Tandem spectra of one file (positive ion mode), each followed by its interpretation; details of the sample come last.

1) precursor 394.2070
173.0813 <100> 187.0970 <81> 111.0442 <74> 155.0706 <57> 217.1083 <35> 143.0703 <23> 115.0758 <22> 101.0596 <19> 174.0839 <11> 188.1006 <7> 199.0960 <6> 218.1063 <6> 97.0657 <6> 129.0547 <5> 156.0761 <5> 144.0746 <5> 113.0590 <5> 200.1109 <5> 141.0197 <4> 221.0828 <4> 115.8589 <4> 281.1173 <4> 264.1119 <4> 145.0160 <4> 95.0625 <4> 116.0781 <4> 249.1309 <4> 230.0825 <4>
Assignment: C17H32NO9+; most likely C17H28O9 as [M+NH4]+. No structure assigned. Class: Carboxylic acids and derivatives. (p = 0.92). It comes off at 4.5 min.
Fragment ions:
- 97.0657 C6H9O+
- 101.0596 C5H9O2+
- 111.0442 C6H7O2+
- 113.0590 C6H9O2+
- 115.0758 C6H11O2+
- 129.0547 C6H9O3+
- 141.0197 C6H5O4+
- 143.0703 C7H11O3+
- 155.0706 C8H11O3+
- 173.0813 C8H13O4+
- 187.0970 C9H15O4+
- 199.0960 C10H15O4+
- 217.1083 C10H17O5+
- 249.1309 C11H21O6+
Ranked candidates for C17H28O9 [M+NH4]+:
- COC(=O)CCCCC(=O)OCCOCCOC(=O)CCCCC(=O)O (in silico) (0.14)
- other (0.86)

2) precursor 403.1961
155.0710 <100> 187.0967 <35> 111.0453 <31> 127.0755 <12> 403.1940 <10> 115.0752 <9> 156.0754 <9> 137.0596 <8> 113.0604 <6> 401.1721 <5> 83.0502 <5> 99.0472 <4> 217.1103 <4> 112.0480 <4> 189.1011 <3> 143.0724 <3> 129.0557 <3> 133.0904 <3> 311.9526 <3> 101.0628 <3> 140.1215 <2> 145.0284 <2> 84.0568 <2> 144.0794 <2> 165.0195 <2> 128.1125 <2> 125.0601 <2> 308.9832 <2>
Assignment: Ion formula C19H31O9+; adduct and structure open. Another ion of the same compound would help confirm this. (p = 0.94). It comes off at 4.5 min.
Fragment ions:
- 83.0502 C5H7O+
- 111.0453 C6H7O2+
- 113.0604 C6H9O2+
- 115.0752 C6H11O2+
- 127.0755 C7H11O2+
- 137.0596 C8H9O2+
- 155.0710 C8H11O3+
- 187.0967 C9H15O4+
- 403.1940 C19H31O9+ (precursor)

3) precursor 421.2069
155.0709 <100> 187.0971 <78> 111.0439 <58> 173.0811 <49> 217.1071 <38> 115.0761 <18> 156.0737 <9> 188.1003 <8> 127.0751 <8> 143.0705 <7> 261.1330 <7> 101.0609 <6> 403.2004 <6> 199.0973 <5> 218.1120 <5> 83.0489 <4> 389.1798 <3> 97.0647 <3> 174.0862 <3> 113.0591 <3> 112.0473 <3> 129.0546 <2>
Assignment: C19H33O10+; most likely C19H32O10 as [M+H]+. No structure assigned. Class: Carboxylic acids and derivatives. (p = 0.97). It comes off at 4.5 min.
Fragment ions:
- 83.0489 C5H7O+
- 101.0609 C5H9O2+
- 111.0439 C6H7O2+
- 115.0761 C6H11O2+
- 127.0751 C7H11O2+
- 143.0705 C7H11O3+
- 155.0709 C8H11O3+
- 173.0811 C8H13O4+
- 187.0971 C9H15O4+
- 199.0973 C10H15O4+
- 217.1071 C10H17O5+
- 261.1330 C12H21O6+
- 403.2004 C19H31O9+ (H2O lost)
Ranked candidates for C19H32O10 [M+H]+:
- COC(=O)CCCCC(=O)OCCOCCOC(=O)CCCCC(=O)OCCO (in silico) (0.13)
- other (0.87)

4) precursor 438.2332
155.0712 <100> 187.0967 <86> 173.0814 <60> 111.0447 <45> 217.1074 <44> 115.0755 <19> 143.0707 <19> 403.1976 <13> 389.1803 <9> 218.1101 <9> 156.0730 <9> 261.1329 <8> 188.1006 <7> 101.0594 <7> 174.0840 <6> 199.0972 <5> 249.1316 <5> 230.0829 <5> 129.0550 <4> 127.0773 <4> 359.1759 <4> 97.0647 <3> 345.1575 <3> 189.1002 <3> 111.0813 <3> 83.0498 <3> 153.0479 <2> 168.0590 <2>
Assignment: C19H36NO10+; most likely C19H32O10 as [M+NH4]+. No structure assigned. (p = 0.98). It comes off at 4.5 min.
Fragment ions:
- 101.0594 C5H9O2+
- 111.0447 C6H7O2+
- 115.0755 C6H11O2+
- 129.0550 C6H9O3+
- 143.0707 C7H11O3+
- 155.0712 C8H11O3+
- 173.0814 C8H13O4+
- 187.0967 C9H15O4+
- 199.0972 C10H15O4+
- 217.1074 C10H17O5+
- 230.0829 C13H12NO3+
- 249.1316 C11H21O6+
- 261.1329 C12H21O6+
- 389.1803 C18H29O9+ (CH7NO lost)
- 403.1976 C19H31O9+ (H2O + NH3 lost)

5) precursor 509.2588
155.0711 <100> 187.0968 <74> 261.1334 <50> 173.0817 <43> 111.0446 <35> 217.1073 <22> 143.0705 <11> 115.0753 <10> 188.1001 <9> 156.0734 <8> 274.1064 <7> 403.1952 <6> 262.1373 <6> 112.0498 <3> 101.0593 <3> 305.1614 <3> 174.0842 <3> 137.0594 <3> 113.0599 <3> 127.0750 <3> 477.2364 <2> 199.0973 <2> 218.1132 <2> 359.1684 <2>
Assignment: C23H41O12+; most likely C23H40O12 as [M+H]+. No structure assigned. Class: Carboxylic acids and derivatives. (p = 0.92). It comes off at 4.6 min.
Fragment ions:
- 111.0446 C6H7O2+
- 115.0753 C6H11O2+
- 143.0705 C7H11O3+
- 155.0711 C8H11O3+
- 173.0817 C8H13O4+
- 187.0968 C9H15O4+
- 217.1073 C10H17O5+
- 261.1334 C12H21O6+
- 403.1952 C19H31O9+
Ranked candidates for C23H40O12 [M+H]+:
- COCCOC(=O)CCCCC(=O)OCCOCCOC(=O)CCCCC(=O)OCCOCCO (in silico) (0.07)
- COC(=O)CCCCC(=O)OCCOCCOC(=O)CCCCC(=O)OCCOCCOCCO (in silico) (0.03)
- other (0.90)

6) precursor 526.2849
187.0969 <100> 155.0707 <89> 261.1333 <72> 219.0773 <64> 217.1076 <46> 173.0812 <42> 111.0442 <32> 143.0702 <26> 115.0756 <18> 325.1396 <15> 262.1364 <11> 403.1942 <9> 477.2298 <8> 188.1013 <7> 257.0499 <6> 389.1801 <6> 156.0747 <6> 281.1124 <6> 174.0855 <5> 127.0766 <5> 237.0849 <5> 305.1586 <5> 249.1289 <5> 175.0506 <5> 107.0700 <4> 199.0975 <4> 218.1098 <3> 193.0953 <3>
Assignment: C23H44NO12+; most likely C23H40O12 as [M+NH4]+. No structure assigned. Class: Carboxylic acids and derivatives. (p = 0.97). It comes off at 4.6 min.
Fragment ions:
- 107.0700 C4H11O3+
- 111.0442 C6H7O2+
- 115.0756 C6H11O2+
- 127.0766 C7H11O2+
- 143.0702 C7H11O3+
- 155.0707 C8H11O3+
- 173.0812 C8H13O4+
- 187.0969 C9H15O4+
- 199.0975 C10H15O4+
- 217.1076 C10H17O5+
- 249.1289 C18H17O+
- 257.0499 C7H13O10+
- 261.1333 C12H21O6+
- 305.1586 C14H25O7+
- 477.2298 C22H37O11+ (CH7NO lost)

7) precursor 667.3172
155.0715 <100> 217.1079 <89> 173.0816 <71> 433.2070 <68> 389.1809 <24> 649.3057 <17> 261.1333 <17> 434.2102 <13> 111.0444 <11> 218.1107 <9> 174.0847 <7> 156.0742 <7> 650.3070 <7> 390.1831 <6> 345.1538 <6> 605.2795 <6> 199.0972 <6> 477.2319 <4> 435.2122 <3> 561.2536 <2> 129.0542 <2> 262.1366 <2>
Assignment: C30H51O16+; most likely C30H50O16 as [M+H]+. No structure assigned. Class: Carboxylic acids and derivatives. (p = 0.97). It comes off at 4.7 min.
Fragment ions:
- 111.0444 C6H7O2+
- 155.0715 C8H11O3+
- 173.0816 C8H13O4+
- 199.0972 C10H15O4+
- 217.1079 C10H17O5+
- 261.1333 C12H21O6+
- 345.1538 C16H25O8+
- 389.1809 C18H29O9+
- 433.2070 C20H33O10+
- 605.2795 C28H45O14+ (C2H6O2 lost)
- 649.3057 C30H49O15+ (H2O lost)

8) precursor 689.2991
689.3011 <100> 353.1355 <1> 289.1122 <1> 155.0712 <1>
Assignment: C30H50NaO16+; most likely C30H50O16 as [M+Na]+. No structure assigned. Class: Carboxylic acids and derivatives. Another ion of the same compound would help confirm this. (p = 0.90). It comes off at 4.7 min.
Fragment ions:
- 155.0712 C8H11O3+
- 289.1122 C9H21O10+
- 689.3011 C30H50NaO16+ (precursor)

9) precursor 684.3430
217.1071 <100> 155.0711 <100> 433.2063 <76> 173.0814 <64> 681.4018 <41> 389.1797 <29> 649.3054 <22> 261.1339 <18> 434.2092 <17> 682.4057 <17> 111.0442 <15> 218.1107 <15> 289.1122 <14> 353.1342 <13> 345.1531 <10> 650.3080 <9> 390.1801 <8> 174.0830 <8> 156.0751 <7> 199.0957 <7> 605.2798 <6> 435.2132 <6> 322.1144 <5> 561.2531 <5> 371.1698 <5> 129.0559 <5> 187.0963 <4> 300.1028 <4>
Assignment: C30H54NO16+; most likely C30H50O16 as [M+NH4]+. No structure assigned. Class: Carboxylic acids and derivatives. (p = 0.93). It comes off at 4.8 min.
Fragment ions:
- 111.0442 C6H7O2+
- 129.0559 C6H9O3+
- 155.0711 C8H11O3+
- 173.0814 C8H13O4+
- 187.0963 C9H15O4+
- 199.0957 C10H15O4+
- 217.1071 C10H17O5+
- 261.1339 C12H21O6+
- 289.1122 C9H21O10+
- 300.1028 C20H14NO2+
- 322.1144 C12H20NO9+
- 353.1342 C28H17+
- 371.1698 C18H27O8+
- 389.1797 C18H29O9+
- 433.2063 C20H33O10+
- 605.2798 C28H45O14+ (C2H9NO2 lost)
- 649.3054 C30H49O15+ (H2O + NH3 lost)
Ranked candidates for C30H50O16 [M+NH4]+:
- O=C(CCCCC(=O)OCCOCCOC(=O)CCCCC(=O)OCCOCCOC(=O)CCCCC(=O)OCCO)OCCO (in silico) (0.07)
- O=C(O)CCCCC(=O)OCCOCCOC(=O)CCCCC(=O)OCCOCCOC(=O)CCCCC(=O)OCCOCCO (in silico) (0.06)
- other (0.87)

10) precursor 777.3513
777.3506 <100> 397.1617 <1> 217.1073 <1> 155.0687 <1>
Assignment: Ion formula C34H58NaO18+; adduct and structure open. Another ion of the same compound would help confirm this. (p = 0.93). It comes off at 4.8 min.

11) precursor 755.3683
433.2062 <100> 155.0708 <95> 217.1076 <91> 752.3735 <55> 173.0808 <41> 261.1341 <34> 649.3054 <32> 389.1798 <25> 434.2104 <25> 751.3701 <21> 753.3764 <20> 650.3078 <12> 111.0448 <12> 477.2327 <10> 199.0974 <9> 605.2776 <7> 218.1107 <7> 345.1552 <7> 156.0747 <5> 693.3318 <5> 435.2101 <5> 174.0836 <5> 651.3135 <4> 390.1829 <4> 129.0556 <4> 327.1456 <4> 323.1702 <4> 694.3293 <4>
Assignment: Ion formula C34H59O18+; adduct and structure open. (p = 0.95). It comes off at 4.8 min.
Fragment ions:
- 111.0448 C6H7O2+
- 155.0708 C8H11O3+
- 173.0808 C8H13O4+
- 199.0974 C10H15O4+
- 217.1076 C10H17O5+
- 261.1341 C12H21O6+
- 345.1552 C16H25O8+
- 433.2062 C20H33O10+
- 477.2327 C22H37O11+
- 605.2776 C28H45O14+
- 649.3054 C30H49O15+
- 693.3318 C32H53O16+ (C2H6O2 lost)

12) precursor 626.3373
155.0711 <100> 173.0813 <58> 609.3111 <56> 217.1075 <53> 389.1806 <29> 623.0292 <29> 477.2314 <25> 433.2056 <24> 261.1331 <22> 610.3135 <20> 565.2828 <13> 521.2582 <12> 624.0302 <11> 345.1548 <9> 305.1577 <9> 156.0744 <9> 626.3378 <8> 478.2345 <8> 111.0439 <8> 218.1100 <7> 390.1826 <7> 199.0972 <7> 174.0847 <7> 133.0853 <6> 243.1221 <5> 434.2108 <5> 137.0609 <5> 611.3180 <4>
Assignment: Ion formula C28H52NO14+; adduct and structure open. Class: Carboxylic acids and derivatives. (p = 0.98). It comes off at 4.8 min.
Fragment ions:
- 111.0439 C6H7O2+
- 133.0853 C6H13O3+
- 137.0609 C8H9O2+
- 155.0711 C8H11O3+
- 173.0813 C8H13O4+
- 199.0972 C10H15O4+
- 217.1075 C10H17O5+
- 243.1221 C12H19O5+
- 261.1331 C12H21O6+
- 345.1548 C16H25O8+
- 389.1806 C18H29O9+
- 433.2056 C20H33O10+
- 477.2314 C22H37O11+
- 521.2582 C24H41O12+
- 565.2828 C26H45O13+ (C2H7NO lost)
- 609.3111 C28H49O14+ (NH3 lost)
- 626.3378 C28H52NO14+ (precursor)

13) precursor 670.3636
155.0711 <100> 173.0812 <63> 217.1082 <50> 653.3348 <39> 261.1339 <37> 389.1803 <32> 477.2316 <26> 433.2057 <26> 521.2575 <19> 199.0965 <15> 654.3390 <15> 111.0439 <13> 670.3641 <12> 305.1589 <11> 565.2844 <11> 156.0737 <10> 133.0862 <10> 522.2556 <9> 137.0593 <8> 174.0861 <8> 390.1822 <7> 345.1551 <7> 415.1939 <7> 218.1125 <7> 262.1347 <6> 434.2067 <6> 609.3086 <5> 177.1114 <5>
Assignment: C30H56NO15+; most likely C30H52O15 as [M+NH4]+. No structure assigned. Class: Carboxylic acids and derivatives. (p = 0.92). It comes off at 4.9 min.
Fragment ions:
- 111.0439 C6H7O2+
- 133.0862 C6H13O3+
- 137.0593 C8H9O2+
- 155.0711 C8H11O3+
- 173.0812 C8H13O4+
- 177.1114 C8H17O4+
- 199.0965 C10H15O4+
- 217.1082 C10H17O5+
- 261.1339 C12H21O6+
- 305.1589 C14H25O7+
- 345.1551 C16H25O8+
- 389.1803 C18H29O9+
- 433.2057 C20H33O10+
- 477.2316 C22H37O11+
- 521.2575 C24H41O12+
- 522.2556 C23H40NO12+
- 565.2844 C26H45O13+
- 609.3086 C28H49O14+ (C2H7NO lost)
- 653.3348 C30H53O15+ (NH3 lost)
- 670.3641 C30H56NO15+ (precursor)

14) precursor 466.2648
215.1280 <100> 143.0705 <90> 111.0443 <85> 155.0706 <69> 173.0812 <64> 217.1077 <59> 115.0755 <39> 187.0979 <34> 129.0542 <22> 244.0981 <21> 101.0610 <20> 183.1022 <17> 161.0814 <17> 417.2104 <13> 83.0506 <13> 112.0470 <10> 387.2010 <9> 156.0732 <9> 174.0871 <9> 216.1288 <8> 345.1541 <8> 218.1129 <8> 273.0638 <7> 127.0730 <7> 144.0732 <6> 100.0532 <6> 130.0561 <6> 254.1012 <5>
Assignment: Ion formula C21H40NO10+; adduct and structure open. (p = 0.99). It comes off at 5.0 min.
Fragment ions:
- 83.0506 C5H7O+
- 101.0610 C5H9O2+
- 111.0443 C6H7O2+
- 115.0755 C6H11O2+
- 129.0542 C6H9O3+
- 143.0705 C7H11O3+
- 155.0706 C8H11O3+
- 161.0814 C7H13O4+
- 173.0812 C8H13O4+
- 183.1022 C10H15O3+
- 187.0979 C9H15O4+
- 215.1280 C11H19O4+
- 217.1077 C10H17O5+
- 244.0981 C14H14NO3+
- 254.1012 C12H16NO5+
- 387.2010 C19H31O8+ (C2H9NO2 lost)
- 417.2104 C20H33O9+ (CH7NO lost)

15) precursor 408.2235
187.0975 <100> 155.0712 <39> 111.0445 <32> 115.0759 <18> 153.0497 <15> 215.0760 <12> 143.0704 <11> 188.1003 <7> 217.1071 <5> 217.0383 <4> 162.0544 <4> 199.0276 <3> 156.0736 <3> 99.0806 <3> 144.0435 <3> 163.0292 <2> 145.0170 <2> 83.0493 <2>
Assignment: C18H34NO9+; most likely C18H30O9 as [M+NH4]+. No structure assigned. Class: Carboxylic acids and derivatives. (p = 0.96). It comes off at 5.2 min.
Fragment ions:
- 111.0445 C6H7O2+
- 115.0759 C6H11O2+
- 143.0704 C7H11O3+
- 155.0712 C8H11O3+
- 187.0975 C9H15O4+
- 215.0760 C6H15O8+
- 217.1071 C10H17O5+
Ranked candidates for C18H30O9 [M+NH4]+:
- COC(=O)CCCCC(=O)OCCOCCOC(=O)CCCCC(=O)OC (in silico) (0.16)
- CCCC(C(=O)OC)C(=O)OCCOCCOC(=O)C(CCC)C(=O)OC (0.05)
- COC(=O)C(C(=O)OCCOCCOC(=O)C(C(=O)OC)C(C)C)C(C)C (0.05)
- other (0.74)

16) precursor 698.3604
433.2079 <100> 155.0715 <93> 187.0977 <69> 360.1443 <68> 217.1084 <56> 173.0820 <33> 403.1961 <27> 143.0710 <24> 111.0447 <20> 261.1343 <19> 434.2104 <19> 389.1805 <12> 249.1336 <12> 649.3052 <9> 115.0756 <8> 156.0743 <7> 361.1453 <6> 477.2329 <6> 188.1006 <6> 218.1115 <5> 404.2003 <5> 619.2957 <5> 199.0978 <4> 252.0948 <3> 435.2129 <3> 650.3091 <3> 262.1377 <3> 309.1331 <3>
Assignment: Ion formula C31H56NO16+; adduct and structure open. Class: Carboxylic acids and derivatives. (p = 0.97). It comes off at 5.3 min.
Fragment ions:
- 111.0447 C6H7O2+
- 115.0756 C6H11O2+
- 143.0710 C7H11O3+
- 155.0715 C8H11O3+
- 173.0820 C8H13O4+
- 187.0977 C9H15O4+
- 217.1084 C10H17O5+
- 249.1336 C11H21O6+
- 261.1343 C12H21O6+
- 360.1443 C19H22NO6+
- 389.1805 C18H29O9+
- 403.1961 C19H31O9+
- 433.2079 C20H33O10+
- 477.2329 C22H37O11+
- 619.2957 C29H47O14+ (C2H9NO2 lost)
- 649.3052 C30H49O15+ (CH7NO lost)

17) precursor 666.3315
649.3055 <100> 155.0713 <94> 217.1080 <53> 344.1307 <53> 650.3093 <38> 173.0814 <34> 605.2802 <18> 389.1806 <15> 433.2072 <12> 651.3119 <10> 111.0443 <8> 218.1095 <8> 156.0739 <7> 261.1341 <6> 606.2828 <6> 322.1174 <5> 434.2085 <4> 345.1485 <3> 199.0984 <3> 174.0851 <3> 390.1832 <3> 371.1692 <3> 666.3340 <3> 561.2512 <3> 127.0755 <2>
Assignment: Ion formula C30H52NO15+; adduct and structure open. (p = 0.96). It comes off at 5.4 min.
Fragment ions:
- 111.0443 C6H7O2+
- 155.0713 C8H11O3+
- 173.0814 C8H13O4+
- 217.1080 C10H17O5+
- 261.1341 C12H21O6+
- 322.1174 C12H20NO9+
- 389.1806 C18H29O9+
- 433.2072 C20H33O10+
- 605.2802 C28H45O14+ (C2H7NO lost)
- 649.3055 C30H49O15+ (NH3 lost)
- 666.3340 C30H52NO15+ (precursor)

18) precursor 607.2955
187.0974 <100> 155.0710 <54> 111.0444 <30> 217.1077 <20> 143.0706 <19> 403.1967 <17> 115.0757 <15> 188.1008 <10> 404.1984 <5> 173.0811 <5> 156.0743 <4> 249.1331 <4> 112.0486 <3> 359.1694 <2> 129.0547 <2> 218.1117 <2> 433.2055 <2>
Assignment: C28H47O14+; most likely C28H46O14 as [M+H]+. No structure assigned. (p = 0.93). It comes off at 5.8 min.
Fragment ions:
- 111.0444 C6H7O2+
- 115.0757 C6H11O2+
- 143.0706 C7H11O3+
- 155.0710 C8H11O3+
- 173.0811 C8H13O4+
- 187.0974 C9H15O4+
- 217.1077 C10H17O5+
- 403.1967 C19H31O9+
Ranked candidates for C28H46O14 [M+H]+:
- COC(=O)CCCCC(=O)OCCOCCOC(=O)CCCCC(=O)OCCOCCOC(=O)CCCCC(=O)OC (in silico) (0.12)
- other (0.88)

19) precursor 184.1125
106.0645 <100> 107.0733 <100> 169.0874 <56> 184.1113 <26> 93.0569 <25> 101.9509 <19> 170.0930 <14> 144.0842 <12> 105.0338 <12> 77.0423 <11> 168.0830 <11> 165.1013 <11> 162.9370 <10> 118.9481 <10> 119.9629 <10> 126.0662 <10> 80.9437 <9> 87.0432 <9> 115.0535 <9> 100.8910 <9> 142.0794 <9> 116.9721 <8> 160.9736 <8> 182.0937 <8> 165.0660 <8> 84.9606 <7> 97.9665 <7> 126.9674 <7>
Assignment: C13H14N+; most likely C13H13N as [M+H]+. No structure assigned. (p = 0.97). It comes off at 6.5 min.
Fragment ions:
- 106.0645 C7H8N+ (C6H6 lost)
- 115.0535 C9H7+ (C4H7N lost)
- 168.0830 C12H10N+ (CH4 lost)
- 184.1113 C13H14N+ (precursor)
Ranked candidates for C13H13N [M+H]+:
- 3-Methyl-N-phenylaniline, Cc1cccc(Nc2ccccc2)c1 (0.20)
- 4-methyl-N-phenylaniline, Cc1ccc(Nc2ccccc2)cc1 (0.15)
- 2-methyl-N-phenylaniline, Cc1ccccc1Nc1ccccc1 (0.15)
- other (0.50)

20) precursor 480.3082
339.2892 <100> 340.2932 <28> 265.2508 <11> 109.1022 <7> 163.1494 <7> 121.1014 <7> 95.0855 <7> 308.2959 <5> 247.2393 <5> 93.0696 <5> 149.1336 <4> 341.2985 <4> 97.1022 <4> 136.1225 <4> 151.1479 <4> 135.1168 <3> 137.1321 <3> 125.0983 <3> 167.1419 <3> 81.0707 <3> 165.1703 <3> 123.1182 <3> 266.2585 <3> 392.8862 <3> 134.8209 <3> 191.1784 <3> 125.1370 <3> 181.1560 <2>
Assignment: Lipid: LPE 18:1 (C23H46NO7P, [M+H]+). Double-bond position and branching are not determined. It comes off at 6.5 min.
Fragment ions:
- 93.0696 C7H9+
- 95.0855 C7H11+
- 97.1022 C7H13+
- 109.1022 C8H13+
- 121.1014 C9H13+
- 149.1336 C11H17+
- 163.1494 C12H19+
- 265.2508 C18H33O+
- 308.2959 C20H38NO+
- 339.2892 C21H39O3+

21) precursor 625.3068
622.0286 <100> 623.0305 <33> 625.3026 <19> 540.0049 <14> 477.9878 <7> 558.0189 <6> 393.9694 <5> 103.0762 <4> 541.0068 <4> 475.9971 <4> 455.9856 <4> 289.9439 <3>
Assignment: Unassigned. It comes off at 7.2 min.

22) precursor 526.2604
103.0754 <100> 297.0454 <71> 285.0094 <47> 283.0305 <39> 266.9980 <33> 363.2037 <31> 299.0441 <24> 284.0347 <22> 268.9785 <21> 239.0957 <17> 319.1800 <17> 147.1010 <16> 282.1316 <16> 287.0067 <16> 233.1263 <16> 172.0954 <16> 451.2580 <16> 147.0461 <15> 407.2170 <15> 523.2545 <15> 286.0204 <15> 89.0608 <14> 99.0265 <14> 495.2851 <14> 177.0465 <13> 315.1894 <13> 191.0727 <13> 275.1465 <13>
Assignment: No annotation. It comes off at 7.6 min.

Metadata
MS platform: maXis
Run type: blank
Method: C18 reversed phase, positive mode, LC-MS/MS, maXis Impact
Data set: Swab background analysis of catchall buccal swabs
Keywords: Swab background
Accession: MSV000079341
